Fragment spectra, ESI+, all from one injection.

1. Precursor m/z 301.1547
Big peaks, over 40%: 84.0814 [C5H10N+] 86.0970 [C5H12N+] | Mid-size peaks, 10 to 40%: 70.0658 [C4H8N+] 85.0654 [C5H9O+] 125.0714 [C6H9N2O+] 130.0867 [C6H12NO2+] 153.1023 [C8H13N2O+] 181.0971 [C9H13N2O2+] 198.0552 [C12H8NO2+] 198.1489
Assignment: Ion formula C17H21N2O3+; adduct and structure open. tR 3.2 min.

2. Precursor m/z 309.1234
Big peaks, over 40%: 144.0446 [C9H6NO+] | Mid-size peaks, 10 to 40%: 105.0339 [C7H5O+] 161.0713 [C9H9N2O+] 263.1176 [C17H15N2O+ loss of CH2O2] | Small peaks, up to 10%: 74.0968 130.0653 [C9H8N+] 159.0913 [C10H11N2+]
Assignment: Likely formula C18H16N2O3 ([M+H]+, ion C18H17N2O3+). tR 3.3 min.
Ranked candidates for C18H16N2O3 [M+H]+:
- N-Benzoyl-L-Tryptophan, O=C(NC(Cc1c[nH]c2ccccc12)C(=O)O)c1ccccc1 0.10
- 2-(1H-indole-2-carbonylamino)-3-phenylpropanoic acid, O=C(NC(Cc1ccccc1)C(=O)O)c1cc2ccccc2[nH]1 0.05
- none of these 0.85

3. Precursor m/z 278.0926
Big peaks, over 40%: 232.0871 [C15H10N3+ loss of CH2O2] 278.0922 [C16H12N3O2+ precursor] | Mid-size peaks, 10 to 40%: 250.0974 [C15H12N3O+ loss of CO] | Small peaks, up to 10%: 120.0809 222.1235 260.1063
Assignment: Ion formula C16H12N3O2+; adduct and structure open. tR 3.3 min.
Ranked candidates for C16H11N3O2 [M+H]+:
- 2-indolo[3,2-b]quinoxalin-6-ylacetic acid, O=C(O)Cn1c2ccccc2c2nc3ccccc3nc21 0.18
- 2,6-dipyridin-2-ylpyridine-4-carboxylic acid, O=C(O)c1cc(-c2ccccn2)nc(-c2ccccn2)c1 0.11
- Indirubin-3'-monoxime, O=Nc1c(-c2c(O)[nH]c3ccccc23)[nH]c2ccccc12 0.03
- none of these 0.68

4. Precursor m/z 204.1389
Big peaks, over 40%: 72.0814 [C4H10N+] 204.1384 [C13H18NO+ precursor] | Mid-size peaks, 10 to 40%: 105.0704 [C8H9+ loss of C5H9NO] | Small peaks, up to 10%: 91.0547 [C7H7+]
Assignment: Ion formula C13H18NO+; adduct and structure open. tR 3.3 min.
Ranked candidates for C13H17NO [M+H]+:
- 3-phenyl-1-(pyrrolidin-1-yl)propan-1-one, O=C(CCc1ccccc1)N1CCCC1 0.46
- none of these 0.54

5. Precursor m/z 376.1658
Big peaks, over 40%: 117.0576 [C8H7N+•] 222.0914 [C15H12NO+] 376.1664 [C22H22N3O3+ precursor] | Mid-size peaks, 10 to 40%: 70.0658 [C4H8N+] 107.0495 [C7H7O+] 125.0712 [C6H9N2O+] 251.1181 [C16H15N2O+] | Small peaks, up to 10%: 74.0971 [C4H12N+] 234.0911 [C16H12NO+] 259.1099
Assignment: Likely formula C22H21N3O3 ([M+H]+, ion C22H22N3O3+). tR 3.3 min.

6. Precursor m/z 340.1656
Big peaks, over 40%: 195.1130 [C10H15N2O2+] | Mid-size peaks, 10 to 40%: 139.1232 [C8H15N2+] 148.0757 [C9H10NO+] | Small peaks, up to 10%: 70.0656 [C4H8N+] 86.0971 [C5H12N+] 167.1173 [C9H15N2O+] 195.0926 [C13H11N2+] 294.9991
Assignment: Ion formula probably C19H22N3O3+. tR 3.3 min.

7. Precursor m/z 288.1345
Big peaks, over 40%: 72.0814 [C4H10N+] 242.1288 [C14H16N3O+ loss of CH2O2] | Mid-size peaks, 10 to 40%: 189.0661 [C10H9N2O2+ loss of C5H9NO] | Small peaks, up to 10%: 288.1377 [C15H18N3O3+ precursor]
Assignment: Ion formula C15H18N3O3+; adduct and structure open. Likely class: Carboxylic acids and derivatives. tR 3.3 min.

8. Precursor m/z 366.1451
Big peaks, over 40%: 280.1083 [C16H14N3O2+ loss of C4H6O2] 366.1439 [C20H20N3O4+ precursor] | Mid-size peaks, 10 to 40%: 116.0498 [C8H6N+] 235.0865 [C15H11N2O+] 237.1020 [C15H13N2O+] 320.1406 [C19H18N3O2+ loss of CH2O2] 348.1338 | Small peaks, up to 10%: 74.0969 [C4H12N+] 101.0598 [C5H9O2+] 194.0962 [C14H12N+]
Assignment: Likely formula C20H19N3O4 ([M+H]+, ion C20H20N3O4+). tR 3.3 min.

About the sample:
Sample origin: Bacillus subtilis
This injection: treatment: asulam
Data set: ChemProp2-Xenobiotic Metabolism
Repository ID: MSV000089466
